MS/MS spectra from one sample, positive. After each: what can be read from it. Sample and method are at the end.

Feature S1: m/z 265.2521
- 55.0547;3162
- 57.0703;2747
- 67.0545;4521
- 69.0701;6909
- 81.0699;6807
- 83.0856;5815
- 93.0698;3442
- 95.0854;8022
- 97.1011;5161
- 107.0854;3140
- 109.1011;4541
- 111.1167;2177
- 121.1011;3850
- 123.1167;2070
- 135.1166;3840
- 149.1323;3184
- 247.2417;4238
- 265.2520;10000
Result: Lipid FA 18:1 (C18H34O2, [M+H-H2O]+), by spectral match. (fatty acid). RT 6.9 min.
Peaks: 265.2520 precursor; 247.2417 C18H31+ loss of H2O; 149.1323 C11H17+; 135.1166 C10H15+; 123.1167 C9H15+; 121.1011 C9H13+; 111.1167 C8H15+; 109.1011 C8H13+; 107.0854 C8H11+; 97.1011 C7H13+; 95.0854 C7H11+; 93.0698 C7H9+; 83.0856 C6H11+; 81.0699 C6H9+; 69.0701 C5H9+; 67.0545 C5H7+; 57.0703 C4H9+; 55.0547 C4H7+

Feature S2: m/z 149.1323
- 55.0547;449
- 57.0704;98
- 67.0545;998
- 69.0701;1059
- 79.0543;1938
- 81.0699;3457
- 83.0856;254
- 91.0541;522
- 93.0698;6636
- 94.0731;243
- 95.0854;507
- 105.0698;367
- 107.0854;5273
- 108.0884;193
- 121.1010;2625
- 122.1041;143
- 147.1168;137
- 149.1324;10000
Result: The ion is C11H17+. RT 6.9 min.
Peaks: 149.1324 precursor; 121.1010 C9H13+ loss of C2H4; 107.0854 C8H11+ loss of C3H6; 105.0698 C8H9+ loss of C3H8; 95.0854 C7H11+ loss of C4H6; 93.0698 C7H9+ loss of C4H8; 91.0541 C7H7+ loss of C4H10; 81.0699 C6H9+ loss of C5H8; 79.0543 C6H7+ loss of C5H10; 69.0701 C5H9+ loss of C6H8; 67.0545 C5H7+ loss of C6H10; 55.0547 C4H7+ loss of C7H10

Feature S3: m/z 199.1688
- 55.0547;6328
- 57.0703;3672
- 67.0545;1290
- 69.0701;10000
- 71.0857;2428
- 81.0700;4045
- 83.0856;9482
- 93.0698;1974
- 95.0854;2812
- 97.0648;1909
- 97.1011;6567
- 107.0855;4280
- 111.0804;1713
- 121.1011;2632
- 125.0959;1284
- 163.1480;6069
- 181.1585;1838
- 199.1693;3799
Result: The ion is C12H23O2+. RT 7.0 min.
Structure candidates, most likely first: 5-Dodecanolide, CCCCCCCC1CCCC(=O)O1 as [M+H]+: 0.30; 3-hydroxylauric acid, CCCCCCCCCC(O)CC(=O)O as [M+H-H2O]+: 0.03; not listed: 0.67
Peaks: 199.1693 precursor; 181.1585 C12H21O+ loss of H2O; 163.1480 C12H19+ loss of 2 H2O; 125.0959 C8H13O+ loss of C4H10O; 121.1011 C9H13+ loss of C3H10O2; 111.0804 C7H11O+ loss of C5H12O; 107.0855 C8H11+ loss of C4H12O2; 97.1011 C7H13+; 97.0648 C6H9O+; 95.0854 C7H11+; 93.0698 C7H9+; 83.0856 C6H11+; 81.0700 C6H9+; 71.0857 C5H11+; 69.0701 C5H9+; 67.0545 C5H7+; 57.0703 C4H9+; 55.0547 C4H7+

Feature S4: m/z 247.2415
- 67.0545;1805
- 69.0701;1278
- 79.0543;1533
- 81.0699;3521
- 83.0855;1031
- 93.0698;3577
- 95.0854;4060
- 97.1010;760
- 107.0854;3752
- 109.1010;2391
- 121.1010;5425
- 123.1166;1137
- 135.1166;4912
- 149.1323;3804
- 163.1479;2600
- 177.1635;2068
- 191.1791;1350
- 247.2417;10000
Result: The ion is C18H31+. RT 7.0 min.
Peaks: 247.2417 precursor; 191.1791 C14H23+ loss of C4H8; 177.1635 C13H21+ loss of C5H10; 163.1479 C12H19+ loss of C6H12; 149.1323 C11H17+ loss of C7H14; 135.1166 C10H15+; 123.1166 C9H15+; 121.1010 C9H13+; 109.1010 C8H13+; 107.0854 C8H11+; 97.1010 C7H13+; 95.0854 C7H11+; 93.0698 C7H9+; 83.0855 C6H11+; 81.0699 C6H9+; 79.0543 C6H7+; 69.0701 C5H9+; 67.0545 C5H7+

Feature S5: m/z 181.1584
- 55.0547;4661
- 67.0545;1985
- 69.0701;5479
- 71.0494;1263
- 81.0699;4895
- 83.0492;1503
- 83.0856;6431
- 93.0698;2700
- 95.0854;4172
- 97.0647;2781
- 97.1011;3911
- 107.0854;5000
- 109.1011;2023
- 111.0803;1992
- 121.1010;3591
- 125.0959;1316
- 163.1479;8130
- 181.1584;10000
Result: The ion is C12H21O+. Co-elutes with S3, which gives this ion as a fragment: possibly formed in the source. RT 7.0 min.
Peaks: 181.1584 precursor; 163.1479 C12H19+ loss of H2O; 125.0959 C8H13O+ loss of C4H8; 121.1010 C9H13+ loss of C3H8O; 111.0803 C7H11O+ loss of C5H10; 109.1011 C8H13+ loss of C4H8O; 107.0854 C8H11+ loss of C4H10O; 97.1011 C7H13+ loss of C5H8O; 97.0647 C6H9O+ loss of C6H12; 95.0854 C7H11+ loss of C5H10O; 93.0698 C7H9+ loss of C5H12O; 83.0856 C6H11+ loss of C6H10O; 83.0492 C5H7O+ loss of C7H14; 81.0699 C6H9+; 71.0494 C4H7O+; 69.0701 C5H9+; 67.0545 C5H7+; 55.0547 C4H7+

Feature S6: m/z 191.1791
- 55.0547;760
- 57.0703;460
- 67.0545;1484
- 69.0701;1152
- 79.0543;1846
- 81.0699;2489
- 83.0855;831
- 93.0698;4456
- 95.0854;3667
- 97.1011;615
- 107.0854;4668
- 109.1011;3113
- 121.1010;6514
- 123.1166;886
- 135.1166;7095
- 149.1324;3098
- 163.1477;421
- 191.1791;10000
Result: The ion is C14H23+. RT 7.0 min.
Peaks: 191.1791 precursor; 163.1477 C12H19+ loss of C2H4; 149.1324 C11H17+ loss of C3H6; 135.1166 C10H15+ loss of C4H8; 123.1166 C9H15+ loss of C5H8; 121.1010 C9H13+ loss of C5H10; 109.1011 C8H13+ loss of C6H10; 107.0854 C8H11+ loss of C6H12; 97.1011 C7H13+ loss of C7H10; 95.0854 C7H11+ loss of C7H12; 93.0698 C7H9+ loss of C7H14; 83.0855 C6H11+; 81.0699 C6H9+; 79.0543 C6H7+; 69.0701 C5H9+; 67.0545 C5H7+; 57.0703 C4H9+; 55.0547 C4H7+

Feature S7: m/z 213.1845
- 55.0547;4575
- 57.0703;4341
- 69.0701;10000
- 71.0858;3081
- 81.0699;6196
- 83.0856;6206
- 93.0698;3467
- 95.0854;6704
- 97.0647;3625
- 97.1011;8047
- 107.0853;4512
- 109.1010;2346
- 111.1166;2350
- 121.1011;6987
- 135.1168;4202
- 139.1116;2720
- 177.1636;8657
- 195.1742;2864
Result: The ion is C13H25O2+. RT 7.0 min.
Structure candidates, most likely first: 13-Hydroxytridecanoic acid, O=C(O)CCCCCCCCCCCCO as [M+H-H2O]+: 0.04; delta-Tridecalactone, CCCCCCCCC1CCCC(=O)O1 as [M+H]+: 0.04; 8-hydroxytridecanoic acid, CCCCCC(O)CCCCCCC(=O)O as [M+H-H2O]+: 0.03; not listed: 0.89
Peaks: 195.1742 C13H23O+ loss of H2O; 177.1636 C13H21+ loss of 2 H2O; 139.1116 C9H15O+ loss of C4H10O; 135.1168 C10H15+ loss of C3H10O2; 111.1166 C8H15+; 109.1010 C8H13+; 107.0853 C8H11+; 97.1011 C7H13+; 97.0647 C6H9O+; 95.0854 C7H11+; 93.0698 C7H9+; 83.0856 C6H11+; 81.0699 C6H9+; 71.0858 C5H11+; 69.0701 C5H9+; 57.0703 C4H9+; 55.0547 C4H7+

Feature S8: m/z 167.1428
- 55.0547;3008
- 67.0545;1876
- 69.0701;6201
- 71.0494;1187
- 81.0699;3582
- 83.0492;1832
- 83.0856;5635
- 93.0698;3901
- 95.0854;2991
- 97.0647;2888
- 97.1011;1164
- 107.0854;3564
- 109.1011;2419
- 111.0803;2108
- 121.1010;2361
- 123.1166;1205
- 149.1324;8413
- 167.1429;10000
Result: The ion is C11H19O+. RT 7.0 min.
Peaks: 167.1429 precursor; 149.1324 C11H17+ loss of H2O; 123.1166 C9H15+ loss of C2H4O; 121.1010 C9H13+ loss of C2H6O; 111.0803 C7H11O+ loss of C4H8; 109.1011 C8H13+ loss of C3H6O; 107.0854 C8H11+ loss of C3H8O; 97.1011 C7H13+ loss of C4H6O; 97.0647 C6H9O+ loss of C5H10; 95.0854 C7H11+ loss of C4H8O; 93.0698 C7H9+ loss of C4H10O; 83.0856 C6H11+ loss of C5H8O; 83.0492 C5H7O+ loss of C6H12; 81.0699 C6H9+ loss of C5H10O; 71.0494 C4H7O+ loss of C7H12; 69.0701 C5H9+ loss of C6H10O; 67.0545 C5H7+; 55.0547 C4H7+

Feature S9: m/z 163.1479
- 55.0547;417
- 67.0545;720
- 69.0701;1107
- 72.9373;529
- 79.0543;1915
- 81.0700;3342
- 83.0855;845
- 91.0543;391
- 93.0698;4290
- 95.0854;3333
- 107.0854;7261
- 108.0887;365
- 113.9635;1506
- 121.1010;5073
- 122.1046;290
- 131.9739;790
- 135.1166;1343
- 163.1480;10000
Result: The ion is C12H19+. May be an in-source fragment. May be an in-source fragment of S3. RT 7.0 min.
Peaks: 163.1480 precursor; 135.1166 C10H15+ loss of C2H4; 121.1010 C9H13+ loss of C3H6; 107.0854 C8H11+ loss of C4H8; 95.0854 C7H11+ loss of C5H8; 93.0698 C7H9+ loss of C5H10; 91.0543 C7H7+ loss of C5H12; 83.0855 C6H11+ loss of C6H8; 81.0700 C6H9+ loss of C6H10; 79.0543 C6H7+ loss of C6H12; 69.0701 C5H9+ loss of C7H10; 67.0545 C5H7+ loss of C7H12; 55.0547 C4H7+

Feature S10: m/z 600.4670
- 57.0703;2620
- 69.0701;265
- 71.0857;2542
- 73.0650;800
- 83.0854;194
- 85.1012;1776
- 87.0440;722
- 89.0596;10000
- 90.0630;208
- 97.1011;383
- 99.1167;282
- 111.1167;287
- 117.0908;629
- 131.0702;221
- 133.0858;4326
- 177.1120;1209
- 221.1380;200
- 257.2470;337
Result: [M+NH4]+, C30H62O10, CCCCCCCCCCCCOCCOCCOCCOCCOCCOCCOCCOCCOCCO, Polidocanol [level 2] The spectrum does not place double bonds or branches. Belongs to Organic oxygen compounds > Organooxygen compounds. RT 7.0 min.
Peaks: 257.2470 C16H33O2+; 221.1380 C10H21O5+; 177.1120 C8H17O4+; 131.0702 C6H11O3+; 117.0908 C6H13O2+; 111.1167 C8H15+; 99.1167 C7H15+; 97.1011 C7H13+; 89.0596 C4H9O2+; 87.0440 C4H7O2+; 85.1012 C6H13+; 83.0854 C6H11+; 73.0650 C4H9O+; 71.0857 C5H11+; 69.0701 C5H9+; 57.0703 C4H9+

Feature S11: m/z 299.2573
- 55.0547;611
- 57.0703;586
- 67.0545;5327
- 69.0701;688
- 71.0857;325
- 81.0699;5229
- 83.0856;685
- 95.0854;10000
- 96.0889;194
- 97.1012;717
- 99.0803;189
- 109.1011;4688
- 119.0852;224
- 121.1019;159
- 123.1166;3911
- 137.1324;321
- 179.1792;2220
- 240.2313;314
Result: The ion is C18H35O3+. RT 7.1 min.
Peaks: 179.1792 C13H23+; 123.1166 C9H15+; 109.1011 C8H13+; 97.1012 C7H13+; 95.0854 C7H11+; 83.0856 C6H11+; 81.0699 C6H9+; 69.0701 C5H9+; 67.0545 C5H7+; 57.0703 C4H9+; 55.0547 C4H7+

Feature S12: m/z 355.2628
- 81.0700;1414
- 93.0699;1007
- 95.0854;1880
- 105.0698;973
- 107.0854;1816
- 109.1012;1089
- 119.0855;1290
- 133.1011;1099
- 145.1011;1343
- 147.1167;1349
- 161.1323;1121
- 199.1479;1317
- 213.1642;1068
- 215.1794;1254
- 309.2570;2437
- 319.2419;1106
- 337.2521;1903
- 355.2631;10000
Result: The ion is C24H35O2+. Likely class: Steroids and steroid derivatives. RT 7.1 min.
Peaks: 355.2631 precursor; 337.2521 C24H33O+ loss of H2O; 319.2419 C24H31+ loss of 2 H2O; 309.2570 C23H33+ loss of CH2O2; 215.1794 C16H23+; 213.1642 C16H21+; 199.1479 C15H19+; 161.1323 C12H17+; 147.1167 C11H15+; 145.1011 C11H13+; 119.0855 C9H11+; 109.1012 C8H13+; 107.0854 C8H11+; 105.0698 C8H9+; 95.0854 C7H11+; 93.0699 C7H9+; 81.0700 C6H9+

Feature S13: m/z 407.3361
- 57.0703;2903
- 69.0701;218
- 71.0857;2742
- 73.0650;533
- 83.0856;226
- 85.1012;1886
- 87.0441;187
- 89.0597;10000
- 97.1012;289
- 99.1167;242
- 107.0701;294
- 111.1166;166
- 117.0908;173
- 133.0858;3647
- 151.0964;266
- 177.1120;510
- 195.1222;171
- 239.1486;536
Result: [M+H]+ of Laureth-5 (C22H46O6); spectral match. C(COCCOCCOCCO)OCCOCCCCCCCCCCCC The spectrum does not place double bonds or branches. (Organic oxygen compounds / Organooxygen compounds). RT 7.1 min.
Peaks: 239.1486 C10H23O6+; 195.1222 C8H19O5+; 151.0964 C6H15O4+; 117.0908 C6H13O2+; 111.1166 C8H15+; 99.1167 C7H15+; 97.1012 C7H13+; 87.0441 C4H7O2+; 85.1012 C6H13+; 83.0856 C6H11+; 73.0650 C4H9O+; 71.0857 C5H11+; 69.0701 C5H9+; 57.0703 C4H9+

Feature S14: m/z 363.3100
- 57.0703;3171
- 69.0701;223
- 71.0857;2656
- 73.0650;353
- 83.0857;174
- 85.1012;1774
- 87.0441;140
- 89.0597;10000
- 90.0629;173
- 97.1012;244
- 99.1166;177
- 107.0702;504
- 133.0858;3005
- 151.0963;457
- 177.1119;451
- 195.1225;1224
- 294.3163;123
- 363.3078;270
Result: Putatively 3,6,9,12-Tetraoxatetracosan-1-ol (C20H42O5, [M+H]+): CCCCCCCCCCCCOCCOCCOCCOCCO Chain isomers are possible. RT 7.1 min.
Peaks: 363.3078 precursor; 195.1225 C8H19O5+; 151.0963 C6H15O4+; 107.0702 C4H11O3+; 99.1166 C7H15+; 97.1012 C7H13+; 87.0441 C4H7O2+; 85.1012 C6H13+; 83.0857 C6H11+; 73.0650 C4H9O+; 71.0857 C5H11+; 69.0701 C5H9+; 57.0703 C4H9+

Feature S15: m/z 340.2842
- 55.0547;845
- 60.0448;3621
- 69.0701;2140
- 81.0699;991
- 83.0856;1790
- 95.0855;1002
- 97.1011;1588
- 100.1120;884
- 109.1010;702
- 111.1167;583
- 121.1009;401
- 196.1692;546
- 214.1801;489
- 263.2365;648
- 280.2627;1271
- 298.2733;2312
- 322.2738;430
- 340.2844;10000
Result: C20H38NO3+; most likely C20H37NO3 as [M+H]+. No structure assigned. Likely class: Fatty Acyls. RT 7.1 min.
Peaks: 340.2844 precursor; 322.2738 C20H36NO2+ loss of H2O; 298.2733 C18H36NO2+ loss of C2H2O; 280.2627 C18H34NO+ loss of C2H4O2; 263.2365 C18H31O+ loss of C2H7NO2; 214.1801 C12H24NO2+; 196.1692 C12H22NO+; 121.1009 C9H13+; 111.1167 C8H15+; 109.1010 C8H13+; 100.1120 C6H14N+; 97.1011 C7H13+; 95.0855 C7H11+; 83.0856 C6H11+; 81.0699 C6H9+; 69.0701 C5H9+; 60.0448 C2H6NO+; 55.0547 C4H7+

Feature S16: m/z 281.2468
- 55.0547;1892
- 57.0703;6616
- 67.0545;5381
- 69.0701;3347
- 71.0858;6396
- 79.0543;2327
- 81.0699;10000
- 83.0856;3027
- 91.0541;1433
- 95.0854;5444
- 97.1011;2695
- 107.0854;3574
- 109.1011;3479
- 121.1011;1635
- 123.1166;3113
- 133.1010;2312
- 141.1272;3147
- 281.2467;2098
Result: The ion is C18H33O2+. Likely class: Fatty Acyls. RT 7.1 min.
Peaks: 281.2467 precursor; 141.1272 C9H17O+; 123.1166 C9H15+; 121.1011 C9H13+; 109.1011 C8H13+; 107.0854 C8H11+; 97.1011 C7H13+; 95.0854 C7H11+; 91.0541 C7H7+; 83.0856 C6H11+; 81.0699 C6H9+; 79.0543 C6H7+; 71.0858 C5H11+; 69.0701 C5H9+; 67.0545 C5H7+; 57.0703 C4H9+; 55.0547 C4H7+

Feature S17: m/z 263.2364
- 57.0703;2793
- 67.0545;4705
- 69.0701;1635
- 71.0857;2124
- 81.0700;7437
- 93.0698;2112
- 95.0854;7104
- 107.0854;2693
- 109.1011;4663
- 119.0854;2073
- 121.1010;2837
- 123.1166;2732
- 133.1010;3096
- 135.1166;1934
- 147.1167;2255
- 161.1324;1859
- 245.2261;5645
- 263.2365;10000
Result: The ion is C18H31O+. Likely class: Fatty Acyls. RT 7.1 min.
Peaks: 263.2365 precursor; 245.2261 C18H29+ loss of H2O; 161.1324 C12H17+; 147.1167 C11H15+; 135.1166 C10H15+; 123.1166 C9H15+; 121.1010 C9H13+; 119.0854 C9H11+; 109.1011 C8H13+; 107.0854 C8H11+; 95.0854 C7H11+; 93.0698 C7H9+; 81.0700 C6H9+; 71.0857 C5H11+; 69.0701 C5H9+; 67.0545 C5H7+; 57.0703 C4H9+

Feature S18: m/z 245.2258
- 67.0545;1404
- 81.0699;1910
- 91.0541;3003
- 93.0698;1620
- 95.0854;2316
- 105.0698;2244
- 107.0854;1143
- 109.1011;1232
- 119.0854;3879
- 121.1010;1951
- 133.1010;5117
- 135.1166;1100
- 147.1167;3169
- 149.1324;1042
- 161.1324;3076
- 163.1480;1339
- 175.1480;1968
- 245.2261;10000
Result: The ion is C18H29+. RT 7.2 min.
Peaks: 245.2261 precursor; 175.1480 C13H19+ loss of C5H10; 163.1480 C12H19+ loss of C6H10; 161.1324 C12H17+ loss of C6H12; 149.1324 C11H17+ loss of C7H12; 147.1167 C11H15+ loss of C7H14; 135.1166 C10H15+; 121.1010 C9H13+; 119.0854 C9H11+; 109.1011 C8H13+; 107.0854 C8H11+; 105.0698 C8H9+; 95.0854 C7H11+; 93.0698 C7H9+; 91.0541 C7H7+; 81.0699 C6H9+; 67.0545 C5H7+

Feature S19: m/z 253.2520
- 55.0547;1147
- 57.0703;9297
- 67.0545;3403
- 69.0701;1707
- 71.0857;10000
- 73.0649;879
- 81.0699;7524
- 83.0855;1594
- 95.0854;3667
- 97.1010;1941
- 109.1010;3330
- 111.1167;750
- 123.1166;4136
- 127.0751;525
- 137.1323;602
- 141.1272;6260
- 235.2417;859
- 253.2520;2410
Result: The ion is C17H33O+. Likely class: Fatty Acyls. RT 7.2 min.
Peaks: 253.2520 precursor; 235.2417 C17H31+ loss of H2O; 141.1272 C9H17O+; 137.1323 C10H17+; 123.1166 C9H15+; 111.1167 C8H15+; 109.1010 C8H13+; 97.1010 C7H13+; 95.0854 C7H11+; 83.0855 C6H11+; 81.0699 C6H9+; 73.0649 C4H9O+; 71.0857 C5H11+; 69.0701 C5H9+; 67.0545 C5H7+; 57.0703 C4H9+; 55.0547 C4H7+

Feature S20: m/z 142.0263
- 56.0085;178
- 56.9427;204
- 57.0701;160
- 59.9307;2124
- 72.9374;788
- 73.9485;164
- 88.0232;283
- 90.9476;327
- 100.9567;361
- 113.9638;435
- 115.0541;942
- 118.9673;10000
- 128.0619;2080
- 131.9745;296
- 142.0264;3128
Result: No annotation. RT 7.6 min.

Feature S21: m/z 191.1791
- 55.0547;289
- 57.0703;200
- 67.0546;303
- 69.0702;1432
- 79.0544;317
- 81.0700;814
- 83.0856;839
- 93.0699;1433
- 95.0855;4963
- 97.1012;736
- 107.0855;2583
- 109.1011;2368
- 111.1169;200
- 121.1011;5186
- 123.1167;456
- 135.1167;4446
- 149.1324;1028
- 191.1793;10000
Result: The ion is C14H23+. RT 7.7 min.
Peaks: 191.1793 precursor; 149.1324 C11H17+ loss of C3H6; 135.1167 C10H15+ loss of C4H8; 123.1167 C9H15+ loss of C5H8; 121.1011 C9H13+ loss of C5H10; 109.1011 C8H13+ loss of C6H10; 107.0855 C8H11+ loss of C6H12; 97.1012 C7H13+ loss of C7H10; 95.0855 C7H11+ loss of C7H12; 93.0699 C7H9+ loss of C7H14; 83.0856 C6H11+; 81.0700 C6H9+; 79.0544 C6H7+; 69.0702 C5H9+; 67.0546 C5H7+; 55.0547 C4H7+

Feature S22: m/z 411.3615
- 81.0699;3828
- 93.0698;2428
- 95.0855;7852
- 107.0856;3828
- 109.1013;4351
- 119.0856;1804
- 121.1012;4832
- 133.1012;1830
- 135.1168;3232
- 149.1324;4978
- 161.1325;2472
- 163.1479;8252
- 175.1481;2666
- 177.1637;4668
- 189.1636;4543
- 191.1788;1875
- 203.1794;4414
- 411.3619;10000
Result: The ion is C29H47O+. Likely class: Prenol lipids. RT 7.7 min.
Peaks: 411.3619 precursor; 203.1794 C15H23+; 191.1788 C14H23+; 189.1636 C14H21+; 177.1637 C13H21+; 175.1481 C13H19+; 163.1479 C12H19+; 161.1325 C12H17+; 149.1324 C11H17+; 135.1168 C10H15+; 121.1012 C9H13+; 119.0856 C9H11+; 109.1013 C8H13+; 107.0856 C8H11+; 95.0855 C7H11+; 93.0698 C7H9+; 81.0699 C6H9+

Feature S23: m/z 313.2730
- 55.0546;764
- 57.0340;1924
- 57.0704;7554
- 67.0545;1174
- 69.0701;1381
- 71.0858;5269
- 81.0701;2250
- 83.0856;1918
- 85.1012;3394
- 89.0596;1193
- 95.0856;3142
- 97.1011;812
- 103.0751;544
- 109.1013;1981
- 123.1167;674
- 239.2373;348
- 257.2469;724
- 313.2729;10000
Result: The ion is C19H37O3+. Likely class: Glycerolipids. RT 7.8 min.
Peaks: 313.2729 precursor; 257.2469 C16H33O2+ loss of C3H4O; 239.2373 C16H31O+ loss of C3H6O2; 123.1167 C9H15+; 109.1013 C8H13+; 103.0751 C5H11O2+; 97.1011 C7H13+; 95.0856 C7H11+; 85.1012 C6H13+; 83.0856 C6H11+; 81.0701 C6H9+; 71.0858 C5H11+; 69.0701 C5H9+; 67.0545 C5H7+; 57.0704 C4H9+; 57.0340 C3H5O+; 55.0546 C4H7+

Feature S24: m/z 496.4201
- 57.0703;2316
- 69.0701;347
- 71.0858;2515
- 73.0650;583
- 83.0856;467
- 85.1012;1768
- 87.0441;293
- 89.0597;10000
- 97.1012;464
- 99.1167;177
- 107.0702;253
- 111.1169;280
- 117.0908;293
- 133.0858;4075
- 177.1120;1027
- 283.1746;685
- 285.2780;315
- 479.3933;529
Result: C26H58NO7+; most likely C26H54O7 as [M+NH4]+. No structure assigned. Likely class: Organooxygen compounds. RT 7.9 min.
Structure candidates for C26H54O7 [M+NH4]+, most likely first: 3,6,9,12,15,18-Hexaoxadotriacontan-1-ol, CCCCCCCCCCCCCCOCCOCCOCCOCCOCCOCCO: 0.53; not listed: 0.47
Peaks: 479.3933 C26H55O7+ loss of NH3; 283.1746 C12H27O7+; 97.1012 C7H13+; 85.1012 C6H13+; 83.0856 C6H11+; 73.0650 C4H9O+; 71.0858 C5H11+; 57.0703 C4H9+

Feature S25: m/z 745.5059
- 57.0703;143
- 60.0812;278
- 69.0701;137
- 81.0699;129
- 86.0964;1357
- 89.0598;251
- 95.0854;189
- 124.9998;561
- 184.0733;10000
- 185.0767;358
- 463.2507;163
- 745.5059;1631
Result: Not annotated. RT 8.2 min.

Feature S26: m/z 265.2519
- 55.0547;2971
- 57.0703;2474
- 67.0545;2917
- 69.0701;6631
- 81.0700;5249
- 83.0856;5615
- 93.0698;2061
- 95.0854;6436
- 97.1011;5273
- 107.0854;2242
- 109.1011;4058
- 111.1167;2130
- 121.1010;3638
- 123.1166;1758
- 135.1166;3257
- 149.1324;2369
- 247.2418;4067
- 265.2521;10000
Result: FA 18:1, C18H34O2, [M+H-H2O]+ (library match). Belongs to fatty acid. RT 8.4 min.
Peaks: 265.2521 precursor; 247.2418 C18H31+ loss of H2O; 149.1324 C11H17+; 135.1166 C10H15+; 123.1166 C9H15+; 121.1010 C9H13+; 111.1167 C8H15+; 109.1011 C8H13+; 107.0854 C8H11+; 97.1011 C7H13+; 95.0854 C7H11+; 93.0698 C7H9+; 83.0856 C6H11+; 81.0700 C6H9+; 69.0701 C5H9+; 67.0545 C5H7+; 57.0703 C4H9+; 55.0547 C4H7+

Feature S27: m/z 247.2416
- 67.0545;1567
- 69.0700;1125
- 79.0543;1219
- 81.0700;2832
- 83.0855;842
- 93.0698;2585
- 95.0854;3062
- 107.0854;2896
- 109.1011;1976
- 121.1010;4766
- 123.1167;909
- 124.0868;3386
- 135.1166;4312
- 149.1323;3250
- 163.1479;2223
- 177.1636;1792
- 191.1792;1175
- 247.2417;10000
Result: The ion is C18H31+. May be an in-source fragment of S26. RT 8.4 min.
Peaks: 247.2417 precursor; 191.1792 C14H23+ loss of C4H8; 177.1636 C13H21+ loss of C5H10; 163.1479 C12H19+ loss of C6H12; 149.1323 C11H17+ loss of C7H14; 135.1166 C10H15+; 123.1167 C9H15+; 121.1010 C9H13+; 109.1011 C8H13+; 107.0854 C8H11+; 95.0854 C7H11+; 93.0698 C7H9+; 83.0855 C6H11+; 81.0700 C6H9+; 79.0543 C6H7+; 69.0700 C5H9+; 67.0545 C5H7+

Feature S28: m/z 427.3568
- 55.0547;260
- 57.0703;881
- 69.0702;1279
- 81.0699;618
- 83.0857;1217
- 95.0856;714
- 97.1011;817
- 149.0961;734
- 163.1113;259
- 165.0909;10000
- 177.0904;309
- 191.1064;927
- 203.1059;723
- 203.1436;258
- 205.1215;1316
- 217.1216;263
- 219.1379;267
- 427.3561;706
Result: The ion is C29H47O2+. Likely class: Prenol lipids. RT 8.9 min.
Peaks: 427.3561 precursor; 205.1215 C13H17O2+; 203.1059 C13H15O2+; 191.1064 C12H15O2+; 165.0909 C10H13O2+; 149.0961 C10H13O+; 97.1011 C7H13+; 95.0856 C7H11+; 83.0857 C6H11+; 81.0699 C6H9+; 69.0702 C5H9+; 57.0703 C4H9+

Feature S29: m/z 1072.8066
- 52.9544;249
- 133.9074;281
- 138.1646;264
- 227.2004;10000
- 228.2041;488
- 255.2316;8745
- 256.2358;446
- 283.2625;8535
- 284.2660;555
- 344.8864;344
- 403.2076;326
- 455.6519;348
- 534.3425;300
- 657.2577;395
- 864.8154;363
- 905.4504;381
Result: Not annotated. RT 10.1 min.

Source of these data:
Source: Homo sapiens
MS platform: Q Exactive
Sample: treatment: baseline (normal sleep); time: visit 1; material: stool; method: C18 reverse phase, positive mode, Q Exactive; extract: ethanol-water (9:1)
Project: ONR Primary - Stool
Tags: metabolomics, GNPS, Humans, Sleep
